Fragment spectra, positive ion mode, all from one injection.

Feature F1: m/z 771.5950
84.0808 13
183.1128 7 C9H15N2O2+
201.1233 100 C9H17N2O3+
202.1270 4
319.2336 58
320.2368 4
401.2395 38 C18H33N4O6+
453.3689 40 C26H49N2O4+
454.3725 5
771.5947 14 precursor
Result: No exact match. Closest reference: a known compound, CCCCCCCCCCCCCC(=O)N(O)CCCCCNC(=O)CCC(=O)N(O)CCCCCNC(=O)CCC(=O)N(O)CCCCCN ([M+H]+ 729.5484), shifted by +42.0470 (+C3H6). So [M+H]+ of C40H78N6O8. Reads as C3H6 more (longer chain). Treat the relationship as a lead only. Retention 634 s.

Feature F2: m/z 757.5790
84.0808 13
183.1129 8 C9H15N2O2+
201.1233 100 C9H17N2O3+
202.1267 5
319.2336 54
401.2394 36 C18H33N4O6+
402.2427 5
439.3531 30 C25H47N2O4+
440.3565 4
757.5831 12 precursor
Result: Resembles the [M+H]+ spectrum of a known compound (CCCCCCCCCCCCCC(=O)N(O)CCCCCNC(=O)CCC(=O)N(O)CCCCCNC(=O)CCC(=O)N(O)CCCCCN, m/z 729.5484); the precursor differs by +C2H4. Likely C39H76N6O8, observed as [M+H]+. Reads as C2H4 more (chain two carbons longer, or two methyls). The link is tentative. Retention 611 s.

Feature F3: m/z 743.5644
84.0808 13
165.1023 5 C9H13N2O+
183.1129 8 C9H15N2O2+
201.1233 100 C9H17N2O3+
305.2181 5
319.2336 61
401.2394 40 C18H33N4O6+
425.3376 43 C24H45N2O4+
426.3410 6
743.5636 18 precursor
Result: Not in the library, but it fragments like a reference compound (CCCCCCCCCCCCCC(=O)N(O)CCCCCNC(=O)CCC(=O)N(O)CCCCCNC(=O)CCC(=O)N(O)CCCCCN) offset by +14.0157 = +CH2. Ion C38H75N6O8+, neutral C38H74N6O8. Most simply one more CH2 (methylated form or homolog), position undetermined. The formula is firmer than the structure. Retention 628 s.

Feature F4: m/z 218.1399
69.0699 5 C5H9+
150.0774 100 C6H8N5+ (C5H8 lost)
151.0807 3
162.0773 88 C7H8N5+ (C4H8 lost)
163.0805 4
218.1398 72 precursor
Result: Likely formula C11H15N5 ([M+H]+, ion C11H16N5+). Retention 334 s.
Chance of each structure for C11H15N5 [M+H]+: 9-methyl-N-(3-methylbut-2-enyl)purin-6-amine, CC(C)=CCNc1ncnc2c1ncn2C 38% | CC(C)=CCNc1ncnc2c1cnn2C 17% | N-methyl-N-(3-methylbut-2-enyl)-7H-purin-6-amine, CC(C)=CCN(C)c1ncnc2nc[nH]c12 4% | 7-methyl-N-(3-methylbut-2-enyl)purin-6-amine, CC(C)=CCNc1ncnc2ncn(C)c12 3% | none of these 38%

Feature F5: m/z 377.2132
84.0808 11
163.0727 39 C6H7N6+
177.0884 100 C7H9N6+
201.1234 15
207.0989 97 C8H11N6O+
239.1250 15
269.1357 21
283.1513 35 C11H19N6O3+ (C3H10O3 lost)
337.1586 14
359.1925 10
Result: Level 3: C14H28N6O6 | [M+H]+ | COCN(CO)c1nc(N(COC)COC)nc(N(COC)COC)n1 or isomer. Retention 601 s.

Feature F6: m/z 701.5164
84.0807 13
183.1127 8 C9H15N2O2+
201.1231 100 C9H17N2O3+
319.2335 69
383.2898 56 C21H39N2O4+
384.2932 7
401.2391 41 C18H33N4O6+
501.4009 6
583.4056 6 C30H55N4O7+
701.5160 23 precursor
Result: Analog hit: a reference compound | CCCCCCCCCCCCCC(=O)N(O)CCCCCNC(=O)CCC(=O)N(O)CCCCCNC(=O)CCC(=O)N(O)CCCCCN | [M+H]+ | delta -28.0313 | -C2H4. Formula C35H68N6O8, [M+H]+. Suggests C2H4 fewer (chain two carbons shorter). The formula is firmer than the structure. Retention 564 s.

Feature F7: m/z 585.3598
84.0808 13 C5H10N+
168.1018 13 C9H14NO2+
183.1129 11 C9H15N2O2+
185.1284 14 C9H17N2O2+
201.1233 34 C9H17N2O3+
267.1339 39 C13H19N2O4+
285.1443 15 C13H21N2O5+
385.2442 100 C18H33N4O5+
386.2480 13
585.3602 44 precursor
Result: [M+H]+, C27H48N6O8, O=C1CCC(=O)NCCCCCN(O)C(=O)CCC(=O)NCCCCCN(O)C(=O)CCC(=O)NCCCCCN1, dehydroxynocardamine [level 2]. Retention 242 s.

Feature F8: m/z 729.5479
84.0808 12
183.1129 8 C9H15N2O2+
201.1234 100 C9H17N2O3+
305.2183 16
319.2336 47
401.2396 40 C18H33N4O6+
411.3219 38 C23H43N2O4+
412.3255 5
425.3377 14
729.5473 17 precursor
Result: [M+H]+ of C37H72N6O8; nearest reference CCCCCCCCCCCCCC(=O)N(O)CCCCCNC(=O)CCC(=O)N(O)CCCCCNC(=O)CCC(=O)N(O)CCCCCN, or a close isomer. Chain isomers are possible. Retention 621 s.

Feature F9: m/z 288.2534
70.0652 6 C4H8N+
88.0757 81 C4H10NO+
106.0862 100 C4H12NO2+
227.2004 38 C14H27O2+ (C2H7NO lost)
228.2039 3
247.1438 3
270.2425 3 C16H32NO2+ (H2O lost)
288.2531 42 precursor
Result: Neutral formula C16H33NO3 ([M+H]+); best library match Lauryl diethanolamide, SMILES CCCCCCCCCCCC(=O)N(CCO)CCO. Chain isomers are possible. Retention 709 s.

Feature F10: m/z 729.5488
84.0808 10
183.1128 7 C9H15N2O2+
201.1233 100 C9H17N2O3+
305.2180 6
319.2336 26
361.2438 20
369.2743 21
401.2394 33 C18H33N4O6+
411.3219 20 C23H43N2O4+
729.5479 9 precursor
Result: C37H72N6O8, [M+H]+: C(CCCCN)N(O)C(=O)CCC(=O)NCCCCCN(O)C(=O)CCC(=O)NCCCCCN(O)C(=O)CCCCCCCCCCCCC or an isomer (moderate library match). The spectrum does not place double bonds or branches. Retention 643 s.

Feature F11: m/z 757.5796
84.0808 12
183.1129 8 C9H15N2O2+
201.1234 100 C9H17N2O3+
202.1270 5
319.2338 60
320.2372 4
401.2396 37 C18H33N4O6+
439.3534 39 C25H47N2O4+
440.3568 5
757.5801 13 precursor
Result: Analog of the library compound (CCCCCCCCCCCCCC(=O)N(O)CCCCCNC(=O)CCC(=O)N(O)CCCCCNC(=O)CCC(=O)N(O)CCCCCN); mass difference +28.0313, +C2H4. Likely C39H76N6O8, observed as [M+H]+. Reads as C2H4 more (chain two carbons longer, or two methyls). The scaffold is a hypothesis. Retention 632 s.

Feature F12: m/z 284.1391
70.0652 3
130.0651 100 C9H8N+ indolylmethyl (quinolinium)
131.0683 5
132.0807 13 C9H10N+
153.0658 10 C7H9N2O2+
170.0600 4 C11H8NO+
197.0119 4
242.2474 3
267.1125 3
284.1390 39 precursor
Result: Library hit: cyclo(L-Trp-L-Pro); C16H17N3O2; [M+H]+; O=C1NC(Cc2c[nH]c3ccccc23)C(=O)N2CCCC12. Retention 380 s.

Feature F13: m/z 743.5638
84.0807 14
165.1021 5 C9H13N2O+
183.1127 9 C9H15N2O2+
201.1230 100 C9H17N2O3+
319.2333 64
320.2369 4
401.2391 35 C18H33N4O6+
425.3369 41 C24H45N2O4+
426.3403 5
743.5626 16 precursor
Result: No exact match. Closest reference: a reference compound, CCCCCCCCCCCCCC(=O)N(O)CCCCCNC(=O)CCC(=O)N(O)CCCCCNC(=O)CCC(=O)N(O)CCCCCN ([M+H]+ 729.5484), shifted by +14.0157 (+CH2). Ion C38H75N6O8+, neutral C38H74N6O8. Reads as one more CH2 (methylated form or homolog). The scaffold is a hypothesis. Retention 607 s.

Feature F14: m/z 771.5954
84.0808 12
183.1129 8 C9H15N2O2+
201.1234 100 C9H17N2O3+
202.1269 5
319.2337 54
401.2397 39 C18H33N4O6+
402.2426 4
453.3692 37 C26H49N2O4+
454.3727 5
771.5948 11 precursor
Result: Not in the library, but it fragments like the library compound (CCCCCCCCCCCCCC(=O)N(O)CCCCCNC(=O)CCC(=O)N(O)CCCCCNC(=O)CCC(=O)N(O)CCCCCN) offset by +42.0470 = +C3H6. Formula C40H78N6O8, [M+H]+. Suggests C3H6 more (longer chain). The link is tentative. Retention 655 s.

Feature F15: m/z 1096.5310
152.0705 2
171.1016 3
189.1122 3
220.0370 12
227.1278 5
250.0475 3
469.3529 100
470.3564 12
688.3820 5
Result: No confident match or formula. Retention 670 s.

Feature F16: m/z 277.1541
86.0963 48 C5H12N+
107.0490 13 C7H7O+
136.0756 100 C8H10NO+
137.0788 4
171.1126 15 C8H15N2O2+
204.1382 25
232.1329 10 C14H18NO2+ (CH3NO lost)
249.1595 52 C14H21N2O2+ (CO lost)
250.1629 3
277.1544 84 precursor
Result: Putatively Cyclo(Tyr-Leu) (C15H20N2O3, [M+H]+): CC(C)CC1NC(=O)C(Cc2ccc(O)cc2)NC1=O No standard was run, so an isomer is possible. Retention 298 s.

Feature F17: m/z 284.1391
70.0652 4
115.0867 4 C5H11N2O+
130.0651 100 C9H8N+ indolylmethyl (quinolinium)
131.0685 5
132.0807 11 C9H10N+
153.0659 5 C7H9N2O2+
170.0600 21 C11H8NO+
242.2475 4
243.1124 5
284.1391 51 precursor
Result: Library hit: cyclo(L-Trp-L-Pro); C16H17N3O2; [M+H]+; O=C1NC(Cc2c[nH]c3ccccc23)C(=O)N2CCCC12. Retention 450 s.

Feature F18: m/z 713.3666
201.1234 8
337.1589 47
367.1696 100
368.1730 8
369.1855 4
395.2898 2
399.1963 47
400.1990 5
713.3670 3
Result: Not annotated. Retention 700 s.

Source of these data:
Organism: Micromonospora chokoriensis
Acquired on: Q Exactive
Study design: Micromonospora chokoriensis strains were grown on A1 agar and extracted to look for desferrioxamine and ferrioxamine siderophores.
Medium: A1 agar
Extract: Bligh and Dyer extraction, lower layer, methanol reconstituted
Method: Q Exactive
Study: Micromonospora DesFerrioxamines
